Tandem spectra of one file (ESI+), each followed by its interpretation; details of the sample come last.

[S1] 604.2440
262.1291 100 C11H20NO6+
244.1187 37 C11H18NO5+
216.1238 21 C10H18NO4+
196.0985 15 C10H14NO3+
85.0290 13 C4H5O2+
130.0868 12 C6H12NO2+
314.0855 11
118.0868 10 C5H12NO2+
234.1345 9 C10H20NO5+
72.0814 8 C4H10N+
145.0499 7 C6H9O4+
127.0394 7 C6H7O3+
424.1847 6 C17H30NO11+
97.0290 6 C5H5O2+
Which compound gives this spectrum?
Ion C23H42NO17+, likely [M+H]+ of C23H41NO17; structure open. (p = 0.95). Retention time: 158 s.

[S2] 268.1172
222.0769 100 C11H12NO4+
268.1191 15 C13H18NO5+ (precursor)
70.0659 8 C4H8N+
176.0712 7 C10H10NO2+
208.0611 6 C10H10NO4+
223.0804 6
Identity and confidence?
Best formula C13H17NO5 as [M+H]+; not identified further. Retention time: 161 s.

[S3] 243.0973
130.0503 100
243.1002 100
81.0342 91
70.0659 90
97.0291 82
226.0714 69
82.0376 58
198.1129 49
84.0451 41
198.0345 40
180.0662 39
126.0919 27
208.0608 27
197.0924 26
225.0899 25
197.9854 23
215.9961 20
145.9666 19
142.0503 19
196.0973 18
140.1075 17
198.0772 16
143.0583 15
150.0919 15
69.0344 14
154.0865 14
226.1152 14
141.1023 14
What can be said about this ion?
Unknown. Retention time: 161 s.

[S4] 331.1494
331.1532 100 C14H23N2O7+ (precursor)
170.0817 71 C8H12NO3+
187.0719 54 C7H11N2O4+
313.1417 46 C14H21N2O6+
97.0291 44 C5H5O2+
169.0613 42 C7H9N2O3+
277.0828 32
237.0881 30 C11H13N2O4+
70.0659 30 C4H8N+
152.0712 29 C8H10NO2+
314.1244 26 C14H20NO7+
295.0934 24
226.0716 22 C10H12NO5+
138.0556 19 C7H8NO2+
130.0504 18 C5H8NO3+
234.1000 17 C12H14N2O3+•
313.1032 17
265.0822 16 C12H13N2O5+
147.1133 15 C6H15N2O2+
245.1140 15 C10H17N2O5+
84.0452 15 C4H6NO+
157.1341 15 C8H17N2O+
161.9614 14
283.0941 14 C12H15N2O6+
157.0977 13 C7H13N2O2+
145.9664 13
187.9404 12
267.0970 11
What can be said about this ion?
Tentative composition C14H23N2O7+. (p = 0.52). Retention time: 165 s.

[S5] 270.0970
270.0986 100 C12H16NO6+ (precursor)
252.0870 29 C12H14NO5+
85.0292 24 C4H5O2+
145.0501 19 C6H9O4+
124.0399 19 C6H6NO2+
126.0555 14 C6H8NO2+
127.0395 11 C6H7O3+
97.0291 11 C5H5O2+
204.0663 10 C11H10NO3+
111.0447 10 C6H7O2+
70.0660 9 C4H8N+
108.0450 9 C6H6NO+
84.0452 7 C4H6NO+
130.0507 7 C5H8NO3+
224.0041 7
201.9801 5
234.0777 4 C12H12NO4+
208.0975 4 C11H14NO3+
224.0904 4
91.0396 4 C3H7O3+
163.0608 4 C6H11O5+
252.1239 3
140.0344 3 C6H6NO3+
224.0518 3
81.0343 3 C5H5O+
225.0891 3
207.0798 3
253.1199 3
What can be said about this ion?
The ion is C12H16NO6+. (p = 1.00). Retention time: 165 s.

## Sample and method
Source given for the study: cereal vinegar sediment (food)
Instrument: Q Exactive HF-X
Method: positive mode, HSS T3, Q Exactive HF-X
Material: cereal vinegar sediment
Extract: 80% methanol
Title: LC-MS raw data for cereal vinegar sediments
